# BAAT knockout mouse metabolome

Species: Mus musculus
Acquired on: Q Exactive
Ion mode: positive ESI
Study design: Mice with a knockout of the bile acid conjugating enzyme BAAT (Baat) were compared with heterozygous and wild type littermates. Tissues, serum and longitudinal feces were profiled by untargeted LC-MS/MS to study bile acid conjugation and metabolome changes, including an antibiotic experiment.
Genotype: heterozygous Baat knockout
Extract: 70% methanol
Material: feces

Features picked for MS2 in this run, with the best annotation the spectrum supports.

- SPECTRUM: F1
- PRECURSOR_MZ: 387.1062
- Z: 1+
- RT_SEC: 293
95.049 ... 103 (C6H7O+)
103.054 ... 83 (C8H7+)
119.049 ... 97 (C8H7O+)
123.044 ... 101 (C7H7O2+)
130.041 ... 83 (C9H6O+•)
131.049 ... 296 (C9H7O+)
135.044 ... 123 (C8H7O2+)
137.060 ... 141 (C8H9O2+)
147.044 ... 145 (C9H7O2+)
149.060 ... 70 (C9H9O2+)
150.067 ... 149 (C9H10O2+•)
162.067 ... 165 (C10H10O2+•)
179.034 ... 230 (C9H7O4+)
207.029 ... 264 (C10H7O5+)
209.044 ... 136 (C10H9O5+)
233.044 ... 75
263.054 ... 134 (C13H11O6+)
387.106 ... 999 (precursor)
Result: C20H18O8, [M+H]+: Cleomiscosin A or an isomer (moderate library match). COc1cc(C2Oc3c(OC)cc4ccc(=O)oc4c3OC2CO)ccc1O

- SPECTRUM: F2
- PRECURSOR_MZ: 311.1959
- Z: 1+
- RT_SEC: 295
55.054 ... 46 (C4H7+)
67.054 ... 51 (C5H7+)
70.065 ... 999 (C4H8N+)
79.054 ... 40 (C6H7+)
81.070 ... 113 (C6H9+)
93.070 ... 47 (C7H9+)
95.085 ... 42 (C7H11+)
99.080 ... 82 (C6H11O+)
107.085 ... 42 (C8H11+)
125.096 ... 79 (C8H13O+)
168.138 ... 290 (C10H18NO+)
196.133 ... 257 (C11H18NO2+)
265.086 ... 49
275.200 ... 77
293.210 ... 80
Result: Likely formula C16H26N2O4 ([M+H]+, ion C16H27N2O4+). Class: Carboxylic acids and derivatives.
Possible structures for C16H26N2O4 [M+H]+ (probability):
- CCCCCC(=O)N1CCCC1C(=O)N1CCCC1C(=O)O (in silico) (0.16)
- other (0.84)

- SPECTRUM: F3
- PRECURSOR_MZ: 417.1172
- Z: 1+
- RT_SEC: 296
95.049 ... 121 (C6H7O+)
103.054 ... 133 (C8H7+)
104.062 ... 130
105.070 ... 204 (C8H9+)
123.044 ... 130 (C7H7O2+)
131.049 ... 584 (C9H7O+)
132.057 ... 691 (C9H8O+•)
133.064 ... 169 (C9H9O+)
160.052 ... 260 (C10H8O2+•)
161.060 ... 531 (C10H9O2+)
177.054 ... 129 (C10H9O3+)
179.034 ... 107 (C9H7O4+)
191.070 ... 133 (C11H11O3+)
192.078 ... 462 (C11H12O3+•)
207.029 ... 147 (C10H7O5+)
367.080 ... 999 (C20H15O7+)
399.107 ... 100 (C21H19O8+)
417.116 ... 319 (precursor)
Result: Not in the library, but it fragments like Cleomiscosin A (COc1cc(C2Oc3c(OC)cc4ccc(=O)oc4c3OC2CO)ccc1O) offset by +30.0106 = +CH2O. Ion C21H21O9+, neutral C21H20O9. The scaffold is a hypothesis.

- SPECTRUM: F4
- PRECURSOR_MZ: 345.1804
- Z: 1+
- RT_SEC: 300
57.070 ... 42 (C4H9+)
67.054 ... 52 (C5H7+)
70.065 ... 999 (C4H8N+)
81.070 ... 71 (C6H9+)
82.065 ... 62 (C5H8N+)
93.070 ... 46 (C7H9+)
95.085 ... 47 (C7H11+)
105.070 ... 82 (C8H9+)
123.080 ... 67 (C8H11O+)
202.122 ... 263 (C13H16NO+)
230.117 ... 181 (C14H16NO2+)
291.195 ... 139
308.258 ... 72
Result: Likely formula C19H24N2O4 ([M+H]+, ion C19H25N2O4+).
Possible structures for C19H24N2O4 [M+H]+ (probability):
- O=C(O)C1CCCN1C(=O)C1CCCN1C(=O)CCc1ccccc1 (in silico) (0.15)
- other (0.85)

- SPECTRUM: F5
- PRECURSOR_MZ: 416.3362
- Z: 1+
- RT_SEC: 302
55.054 ... 90 (C4H7+)
58.065 ... 46 (C3H8N+)
59.073 ... 38
60.081 ... 117 (C3H10N+)
67.054 ... 55 (C5H7+)
69.070 ... 38 (C5H9+)
71.085 ... 70 (C5H11+)
81.070 ... 57 (C6H9+)
83.085 ... 40 (C6H11+)
86.060 ... 42 (C4H8NO+)
87.044 ... 35 (C4H7O2+)
93.069 ... 40 (C7H9+)
95.085 ... 35 (C7H11+)
97.101 ... 72 (C7H13+)
102.091 ... 438 (C5H12NO+)
104.070 ... 58 (C4H10NO2+)
104.107 ... 103 (C5H14NO+)
416.336 ... 999 (precursor)
Result: Best ion formula, uncertain: C23H46NO5+.

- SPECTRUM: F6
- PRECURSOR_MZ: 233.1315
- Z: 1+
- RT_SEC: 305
57.070 ... 879 (C4H9+)
72.044 ... 152 (C3H6NO+)
78.037 ... 82 (C2H8NS+)
85.065 ... 204 (C5H9O+)
86.096 ... 208 (C5H12N+)
102.037 ... 98 (C4H8NS+)
114.037 ... 62 (C5H8NS+)
114.091 ... 62 (C6H12NO+)
131.064 ... 42 (C5H11N2S+)
132.048 ... 172 (C5H10NOS+)
149.074 ... 306 (C5H13N2OS+)
156.102 ... 999 (C8H14NO2+)
233.131 ... 363 (precursor)
Result: Composition C10H21N2O2S+; not identified further.

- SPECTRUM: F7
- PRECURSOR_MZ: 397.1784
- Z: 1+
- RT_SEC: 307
61.011 ... 63 (C2H5S+)
72.044 ... 245 (C3H6NO+)
78.037 ... 150 (C2H8NS+)
88.021 ... 59 (C3H6NS+)
102.037 ... 149 (C4H8NS+)
114.037 ... 79 (C5H8NS+)
120.048 ... 70 (C4H10NOS+)
120.081 ... 141 (C8H10N+)
131.063 ... 54 (C5H11N2S+)
132.048 ... 162 (C5H10NOS+)
142.086 ... 62 (C7H12NO2+)
148.075 ... 92 (C9H10NO+)
149.074 ... 322 (C5H13N2OS+)
159.058 ... 62 (C6H11N2OS+)
190.086 ... 510 (C11H12NO2+)
267.116 ... 999 (C13H19N2O2S+)
379.168 ... 411 (C19H27N2O4S+)
Result: Likely formula C19H28N2O5S ([M+H]+, ion C19H29N2O5S+).
Possible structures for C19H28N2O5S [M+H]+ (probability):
- CC(C)(CO)C(O)C(=O)NCCC(=O)NCCSC(=O)Cc1ccccc1 (in silico) (0.24)
- other (0.76)

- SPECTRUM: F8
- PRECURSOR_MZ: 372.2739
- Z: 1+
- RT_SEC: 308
55.054 ... 89 (C4H7+)
67.054 ... 199 (C5H7+)
69.070 ... 114 (C5H9+)
74.024 ... 999 (C2H4NO2+)
79.054 ... 115 (C6H7+)
81.070 ... 189 (C6H9+)
83.085 ... 92 (C6H11+)
93.070 ... 148 (C7H9+)
95.085 ... 189 (C7H11+)
97.065 ... 82 (C6H9O+)
105.070 ... 85 (C8H9+)
107.085 ... 84 (C8H11+)
119.085 ... 82 (C9H11+)
125.096 ... 79 (C8H13O+)
308.257 ... 224 (C19H34NO2+)
326.268 ... 121 (C19H36NO3+)
354.265 ... 326 (C20H36NO4+)
372.274 ... 409 (precursor)
Result: Likely formula C20H37NO5 ([M+H]+, ion C20H38NO5+).
